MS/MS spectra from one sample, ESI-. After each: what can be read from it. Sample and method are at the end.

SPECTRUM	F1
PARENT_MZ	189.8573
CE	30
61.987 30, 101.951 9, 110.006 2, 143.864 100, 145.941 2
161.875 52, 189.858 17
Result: Not annotated. Retention time: 0.9 min.

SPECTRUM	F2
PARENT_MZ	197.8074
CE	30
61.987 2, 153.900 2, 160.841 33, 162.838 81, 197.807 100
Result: Unknown. Retention time: 0.9 min.

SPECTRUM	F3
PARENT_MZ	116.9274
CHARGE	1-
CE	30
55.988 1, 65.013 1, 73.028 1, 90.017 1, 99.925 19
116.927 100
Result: No confident match or formula. Retention time: 0.9 min.

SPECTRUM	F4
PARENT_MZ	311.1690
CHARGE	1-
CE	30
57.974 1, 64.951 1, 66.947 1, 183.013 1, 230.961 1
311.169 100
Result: No confident match or formula. Retention time: 1.1 min.

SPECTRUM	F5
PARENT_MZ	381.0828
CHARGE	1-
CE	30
83.012 11 <C4H3O2->, 85.028 7 <C4H5O2->, 111.008 16 <C5H3O3->, 115.003 18 <C4H3O4->, 127.003 19 <C5H3O4->
139.003 62, 157.013 100 <C6H5O5->, 164.047 15, 175.024 46 <C6H7O6->, 179.071 19 <C10H11O3->
191.034 7 <C10H7O4->, 193.086 9 <C11H13O3->, 205.050 17 <C11H9O4->, 218.058 9, 221.082 10 <C12H13O4->
223.061 9 <C11H11O5->, 233.045 10 <C12H9O5->, 248.069 15, 263.093 45, 277.072 15 <C14H13O6->
281.067 13 <C13H13O7->, 289.073 9, 319.082 7 <C16H15O7- (CH2O3 lost)>, 321.061 14 <C15H13O8- (C2H4O2 lost)>, 337.093 10 <C16H17O8- (CO2 lost)>
351.072 30, 363.072 25 <C17H15O9- (H2O lost)>, 381.082 30 <C17H17O10- precursor>
Result: Composition C17H17O10-; not identified further. Estimated probability 0.99. Retention time: 1.3 min.

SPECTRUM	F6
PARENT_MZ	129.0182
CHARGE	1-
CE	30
55.018 6 <C3H3O- (C2H2O3 lost)>, 57.033 59 <C3H5O- (C2O3 lost)>, 67.018 100 <C4H3O- (CH2O3 lost)>, 72.992 6 <C2HO3- (C3H4O lost)>, 85.028 6 <C4H5O2- (CO2 lost)>
100.987 16 <C3HO4- (C2H4 lost)>, 129.019 5 <C5H5O4- precursor>
Result: Composition C5H5O4-; not identified further. Estimated probability 1.00. Retention time: 1.3 min.

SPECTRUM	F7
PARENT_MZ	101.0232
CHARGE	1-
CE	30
57.033 33 <C3H5O- (CO2 lost)>, 59.013 25 <C2H3O2- (C2H2O lost)>, 67.908 12, 73.028 79 <C3H5O2- (CO lost)>, 101.023 100 <C4H5O3- precursor>
Result: Composition C4H5O3-; not identified further. Estimated probability 0.97. Retention time: 1.3 min.

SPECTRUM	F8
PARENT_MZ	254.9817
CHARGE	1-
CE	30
71.013 4 <C3H3O2->, 87.007 3, 96.959 3, 99.008 2, 115.003 16 <C4H3O4->
126.904 5, 175.024 100 <C6H7O6- (SO3 lost)>, 254.982 28 <C6H7O9S- precursor>
Result: Ion C6H7O9S-, likely [M-H]- of C6H8O9S; structure open. Estimated probability 0.99. Retention time: 1.3 min.
Structure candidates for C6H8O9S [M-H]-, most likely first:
- ascorbic acid 2-sulfate, O=C1OC(C(O)CO)C(O)=C1OS(=O)(=O)O, p=0.26
- Ascorbic acid 3-sulfate, O=C1OC(C(O)CO)C(OS(=O)(=O)O)=C1O, p=0.08
- other, p=0.66

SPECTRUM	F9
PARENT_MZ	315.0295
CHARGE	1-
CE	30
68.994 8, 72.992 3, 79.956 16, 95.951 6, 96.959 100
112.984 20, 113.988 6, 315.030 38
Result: Unassigned. Retention time: 1.4 min.

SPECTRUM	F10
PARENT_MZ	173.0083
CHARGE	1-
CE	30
55.018 2, 57.033 4 <C3H5O->, 59.013 67 <C2H3O2->, 71.013 81 <C3H3O2->, 72.992 18 <C2HO3->
73.028 8 <C3H5O2- (C3O4 lost)>, 83.013 9 <C4H3O2- (C2H2O4 lost)>, 87.007 4, 89.023 23 <C3H5O3- (C3O3 lost)>, 99.008 38 <C4H3O3- (C2H2O3 lost)>
111.008 8 <C5H3O3- (CH2O3 lost)>, 111.081 11, 112.083 4, 112.987 44 <C4HO4- (C2H4O2 lost)>, 115.003 10 <C4H3O4- (C2H2O2 lost)>
117.018 100 <C4H5O4- (C2O2 lost)>, 124.987 9, 142.998 41 <C5H3O5- (CH2O lost)>, 173.009 14 <C6H5O6- precursor>
Result: Composition C6H5O6-; not identified further. Estimated probability 0.92. Retention time: 1.4 min.

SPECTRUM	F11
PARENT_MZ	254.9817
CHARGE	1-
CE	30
71.012 4 <C3H3O2->, 87.007 3, 96.959 3, 99.008 2, 115.003 15 <C4H3O4->
175.024 100 <C6H7O6- (SO3 lost)>, 254.982 32 <C6H7O9S- precursor>
Result: Ion C6H7O9S-, likely [M-H]- of C6H8O9S; structure open. Estimated probability 0.99. Retention time: 1.4 min.
Structure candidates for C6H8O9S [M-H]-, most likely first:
- ascorbic acid 2-sulfate, O=C1OC(C(O)CO)C(O)=C1OS(=O)(=O)O, p=0.26
- Ascorbic acid 3-sulfate, O=C1OC(C(O)CO)C(OS(=O)(=O)O)=C1O, p=0.08
- other, p=0.66

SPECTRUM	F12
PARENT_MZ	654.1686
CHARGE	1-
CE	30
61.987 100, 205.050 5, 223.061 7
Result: Unknown. Retention time: 1.4 min.

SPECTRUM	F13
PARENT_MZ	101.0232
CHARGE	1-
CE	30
59.012 67 <C2H3O2- (C2H2O lost)>, 59.044 5, 71.013 18 <C3H3O2- (CH2O lost)>, 73.028 100 <C3H5O2- (CO lost)>, 101.023 49 <C4H5O3- precursor>
Result: Composition C4H5O3-; not identified further. Estimated probability 0.91. Retention time: 1.4 min.

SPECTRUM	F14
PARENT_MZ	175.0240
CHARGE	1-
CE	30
59.013 20 <C2H3O2->, 71.013 29 <C3H3O2->, 73.028 3 <C3H5O2->, 85.028 2 <C4H5O2- (C2H2O4 lost)>, 87.008 39 <C3H3O3- (C3H4O3 lost)>
115.003 100 <C4H3O4- (C2H4O2 lost)>, 175.024 41 <C6H7O6- precursor>
Result: C6H8O6, seen as [M-H]-. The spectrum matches Ascorbic acid, O=C1OC(C(O)CO)C(O)=C1O (MSI level 2). The spectrum does not separate it from OCC(O)c1oc(O)c(O)c1O. May be an in-source fragment of F11. Retention time: 1.4 min.

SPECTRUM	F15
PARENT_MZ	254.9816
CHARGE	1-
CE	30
71.013 3, 87.007 3, 96.959 3, 99.008 2, 115.003 14 <C4H3O4->
175.024 100 <C6H7O6- (SO3 lost)>, 254.982 35 <C6H7O9S- precursor>
Result: Ion C6H7O9S-, likely [M-H]- of C6H8O9S; structure open. Estimated probability 0.99. Retention time: 1.4 min.
Structure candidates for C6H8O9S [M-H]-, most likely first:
- ascorbic acid 2-sulfate, O=C1OC(C(O)CO)C(O)=C1OS(=O)(=O)O, p=0.26
- Ascorbic acid 3-sulfate, O=C1OC(C(O)CO)C(OS(=O)(=O)O)=C1O, p=0.08
- other, p=0.66

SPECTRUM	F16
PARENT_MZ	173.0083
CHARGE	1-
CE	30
55.017 2 <C3H3O->, 57.033 5 <C3H5O->, 59.012 15 <C2H3O2- acetate or sugar cross-ring ion>, 71.013 74 <C3H3O2->, 72.992 4 <C2HO3->
73.028 5 <C3H5O2- (C3O4 lost)>, 83.013 8 <C4H3O2- (C2H2O4 lost)>, 87.007 2 <C3H3O3- (C3H2O3 lost)>, 89.023 2, 99.008 42 <C4H3O3- (C2H2O3 lost)>
111.008 4 <C5H3O3- (CH2O3 lost)>, 111.080 41, 112.987 62 <C4HO4- (*C1OC(=O)C(=O)C1=O)>, 115.002 4 <C4H3O4- (C2H2O2 lost)>, 117.018 10
124.987 14, 142.998 100 <C5H3O5- (CH2O lost)>, 173.009 19 <C6H5O6- precursor>
Result: Putatively Dehydroascorbic acid (C6H6O6, [M-H]-): O=C1OC(C(O)CO)C(=O)C1=O A positional isomer or stereoisomer could give the same spectrum. Retention time: 1.5 min.

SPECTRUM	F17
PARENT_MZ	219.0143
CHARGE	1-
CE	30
57.033 45 <C3H5O->, 71.012 35 <C3H3O2->, 73.028 11 <C3H5O2->, 83.013 14 <C4H3O2->, 85.028 16 <C4H5O2->
85.064 6, 99.008 100 <C4H3O3->, 111.007 44 <C5H3O3->, 129.019 61 <C5H5O4- (C2H2O4 lost)>, 207.131 7
Result: Composition C7H7O8-; not identified further. Estimated probability 0.99. Retention time: 1.5 min.

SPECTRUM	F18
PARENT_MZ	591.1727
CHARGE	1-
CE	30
149.023 5 <C8H5O3->, 164.047 18, 179.071 5 <C10H11O3->, 190.027 15, 205.050 64 <C11H9O4->
208.037 11, 223.061 100 <C11H11O5->, 247.061 4, 265.072 3, 352.080 7
367.104 43, 591.172 2 <C28H31O14- precursor>
Result: Composition C28H31O14-; not identified further. Estimated probability 0.99. Retention time: 1.5 min.

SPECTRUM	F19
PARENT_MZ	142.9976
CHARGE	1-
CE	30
71.013 33 <C3H3O2- (C2O3 lost)>, 87.008 9 <C3H3O3- (C2O2 lost)>, 96.992 8 <C4HO3- (CH2O2 lost)>, 112.987 9 <C4HO4- (CH2O lost)>, 124.987 34
142.998 100 <C5H3O5- precursor>
Result: Composition C5H3O5-; not identified further. Estimated probability 0.91. Retention time: 1.5 min.

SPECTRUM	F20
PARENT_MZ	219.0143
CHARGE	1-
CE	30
57.033 28 <C3H5O->, 71.013 51 <C3H3O2->, 73.028 10 <C3H5O2->, 83.013 25 <C4H3O2->, 85.029 13 <C4H5O2->
99.008 100 <C4H3O3->, 108.145 8, 111.008 50 <C5H3O3->, 129.018 76 <C5H5O4- (C2H2O4 lost)>
Result: Composition C7H7O8-; not identified further. Estimated probability 0.99. Retention time: 1.5 min.

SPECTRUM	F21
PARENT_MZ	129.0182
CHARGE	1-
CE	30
55.018 9 <C3H3O- (C2H2O3 lost)>, 72.992 9 <C2HO3- (C3H4O lost)>, 85.028 100 <C4H5O2- (CO2 lost)>, 111.008 13 <C5H3O3- (H2O lost)>, 129.018 35 <C5H5O4- precursor>
Result: Composition C5H5O4-; not identified further. Estimated probability 0.95. Retention time: 1.5 min.

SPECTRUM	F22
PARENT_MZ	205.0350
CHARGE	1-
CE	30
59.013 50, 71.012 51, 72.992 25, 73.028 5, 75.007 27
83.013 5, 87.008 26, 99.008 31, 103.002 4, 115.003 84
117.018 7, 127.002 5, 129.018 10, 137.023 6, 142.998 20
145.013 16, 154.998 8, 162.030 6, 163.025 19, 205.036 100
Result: Not annotated. Retention time: 1.5 min.

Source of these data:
Organism: Arabidopsis thaliana
Acquired on: Thermo Q Exactive HF hybrid Orbitrap
Method: HILIC amide, negative mode
Material: plant tissue
Study: Arabidopsis Nit1 knockout metabolomics
Repository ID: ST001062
